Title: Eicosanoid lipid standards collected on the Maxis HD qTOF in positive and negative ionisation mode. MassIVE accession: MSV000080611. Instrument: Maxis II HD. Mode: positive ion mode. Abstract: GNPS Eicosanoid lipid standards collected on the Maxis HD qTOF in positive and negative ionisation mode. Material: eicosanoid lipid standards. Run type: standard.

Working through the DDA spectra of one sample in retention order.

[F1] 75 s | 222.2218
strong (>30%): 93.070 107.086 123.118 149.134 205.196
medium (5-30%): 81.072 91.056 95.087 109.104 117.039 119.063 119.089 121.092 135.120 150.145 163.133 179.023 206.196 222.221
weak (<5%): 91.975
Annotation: Ion formula C15H28N+; adduct and structure open.
Peaks: 81.072 C6H9+; 91.056 C7H7+; 93.070 C7H9+; 95.087 C7H11+; 107.086 C8H11+; 123.118 C9H15+ loss of C6H13N; 149.134 C11H17+ loss of C4H11N; 205.196 C15H25+ loss of NH3; 222.221 C15H28N+ precursor

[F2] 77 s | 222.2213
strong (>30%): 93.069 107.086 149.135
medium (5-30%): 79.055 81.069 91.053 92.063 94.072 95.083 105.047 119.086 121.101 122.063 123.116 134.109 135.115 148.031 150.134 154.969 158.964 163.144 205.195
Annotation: Ion formula C15H28N+; adduct and structure open.
Peaks: 79.055 C6H7+; 81.069 C6H9+; 93.069 C7H9+; 107.086 C8H11+; 119.086 C9H11+; 121.101 C9H13+; 123.116 C9H15+ loss of C6H13N; 149.135 C11H17+ loss of C4H11N; 205.195 C15H25+ loss of NH3

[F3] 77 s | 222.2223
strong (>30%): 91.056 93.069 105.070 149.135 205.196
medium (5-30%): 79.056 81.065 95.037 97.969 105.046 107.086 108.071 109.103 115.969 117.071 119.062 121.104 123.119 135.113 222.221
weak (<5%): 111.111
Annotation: Ion formula C15H28N+; adduct and structure open.
Peaks: 79.056 C6H7+; 91.056 C7H7+; 93.069 C7H9+; 105.070 C8H9+; 107.086 C8H11+; 109.103 C8H13+; 123.119 C9H15+ loss of C6H13N; 149.135 C11H17+ loss of C4H11N; 205.196 C15H25+ loss of NH3; 222.221 C15H28N+ precursor

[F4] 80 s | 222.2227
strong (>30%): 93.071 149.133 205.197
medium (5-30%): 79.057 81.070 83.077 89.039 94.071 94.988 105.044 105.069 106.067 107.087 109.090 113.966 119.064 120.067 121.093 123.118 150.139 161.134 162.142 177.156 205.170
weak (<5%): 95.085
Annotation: Ion formula C15H28N+; adduct and structure open.
Peaks: 81.070 C6H9+; 93.071 C7H9+; 105.069 C8H9+; 107.087 C8H11+; 123.118 C9H15+ loss of C6H13N; 149.133 C11H17+ loss of C4H11N; 205.197 C15H25+ loss of NH3

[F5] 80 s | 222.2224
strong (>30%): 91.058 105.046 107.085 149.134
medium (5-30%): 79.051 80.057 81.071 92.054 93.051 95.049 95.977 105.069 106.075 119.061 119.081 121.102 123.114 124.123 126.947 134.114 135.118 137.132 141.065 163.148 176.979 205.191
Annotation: Ion formula C15H28N+; adduct and structure open.
Peaks: 81.071 C6H9+; 105.069 C8H9+; 107.085 C8H11+; 121.102 C9H13+; 137.132 C10H17+ loss of C5H11N; 149.134 C11H17+ loss of C4H11N; 163.148 C12H19+ loss of C3H9N

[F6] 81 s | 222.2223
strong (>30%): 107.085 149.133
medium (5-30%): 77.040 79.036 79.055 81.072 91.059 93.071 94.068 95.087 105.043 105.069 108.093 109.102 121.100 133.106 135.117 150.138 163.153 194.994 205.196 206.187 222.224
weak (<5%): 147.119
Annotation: Ion formula C15H28N+; adduct and structure open.
Peaks: 77.040 C6H5+; 79.055 C6H7+; 93.071 C7H9+; 95.087 C7H11+; 105.069 C8H9+; 107.085 C8H11+; 109.102 C8H13+; 121.100 C9H13+; 135.117 C10H15+ loss of C5H13N; 149.133 C11H17+ loss of C4H11N; 205.196 C15H25+ loss of NH3; 222.224 C15H28N+ precursor

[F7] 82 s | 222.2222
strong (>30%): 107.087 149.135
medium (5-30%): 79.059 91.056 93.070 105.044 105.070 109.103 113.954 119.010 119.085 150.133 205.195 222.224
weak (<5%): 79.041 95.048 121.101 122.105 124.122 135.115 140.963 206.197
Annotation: Ion formula C15H28N+; adduct and structure open.
Peaks: 91.056 C7H7+; 93.070 C7H9+; 105.070 C8H9+; 107.087 C8H11+; 109.103 C8H13+; 119.085 C9H11+; 121.101 C9H13+; 149.135 C11H17+ loss of C4H11N; 205.195 C15H25+ loss of NH3; 222.224 C15H28N+ precursor

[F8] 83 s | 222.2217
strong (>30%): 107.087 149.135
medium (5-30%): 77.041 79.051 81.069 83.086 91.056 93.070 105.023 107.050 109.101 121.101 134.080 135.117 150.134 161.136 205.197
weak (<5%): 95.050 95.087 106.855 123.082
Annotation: Ion formula C15H28N+; adduct and structure open.
Peaks: 83.086 C6H11+; 91.056 C7H7+; 93.070 C7H9+; 95.087 C7H11+; 107.087 C8H11+; 109.101 C8H13+; 121.101 C9H13+; 135.117 C10H15+ loss of C5H13N; 149.135 C11H17+ loss of C4H11N; 205.197 C15H25+ loss of NH3

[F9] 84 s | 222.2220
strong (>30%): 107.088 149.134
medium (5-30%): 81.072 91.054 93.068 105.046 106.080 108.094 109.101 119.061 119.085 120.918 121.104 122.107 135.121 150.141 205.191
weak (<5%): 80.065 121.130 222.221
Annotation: Ion formula C15H28N+; adduct and structure open.
Peaks: 81.072 C6H9+; 91.054 C7H7+; 107.088 C8H11+; 109.101 C8H13+; 119.085 C9H11+; 149.134 C11H17+ loss of C4H11N; 222.221 C15H28N+ precursor

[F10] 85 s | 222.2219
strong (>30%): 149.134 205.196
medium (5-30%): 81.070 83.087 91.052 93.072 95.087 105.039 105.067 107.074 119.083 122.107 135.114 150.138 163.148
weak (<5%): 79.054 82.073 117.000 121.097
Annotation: Ion formula C15H28N+; adduct and structure open.
Peaks: 79.054 C6H7+; 81.070 C6H9+; 83.087 C6H11+; 93.072 C7H9+; 95.087 C7H11+; 149.134 C11H17+ loss of C4H11N; 163.148 C12H19+ loss of C3H9N; 205.196 C15H25+ loss of NH3

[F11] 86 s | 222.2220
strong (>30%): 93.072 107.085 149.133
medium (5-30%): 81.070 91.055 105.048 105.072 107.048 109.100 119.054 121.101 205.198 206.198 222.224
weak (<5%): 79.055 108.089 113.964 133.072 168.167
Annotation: Ion formula C15H28N+; adduct and structure open.
Peaks: 79.055 C6H7+; 81.070 C6H9+; 91.055 C7H7+; 93.072 C7H9+; 105.072 C8H9+; 107.085 C8H11+; 109.100 C8H13+; 121.101 C9H13+; 149.133 C11H17+ loss of C4H11N; 205.198 C15H25+ loss of NH3; 222.224 C15H28N+ precursor

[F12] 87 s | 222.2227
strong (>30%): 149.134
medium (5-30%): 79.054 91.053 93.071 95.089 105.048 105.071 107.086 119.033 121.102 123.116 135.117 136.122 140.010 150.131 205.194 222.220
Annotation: Ion formula C15H28N+; adduct and structure open.
Peaks: 79.054 C6H7+; 93.071 C7H9+; 105.071 C8H9+; 107.086 C8H11+; 121.102 C9H13+; 123.116 C9H15+ loss of C6H13N; 135.117 C10H15+ loss of C5H13N; 149.134 C11H17+ loss of C4H11N; 205.194 C15H25+ loss of NH3
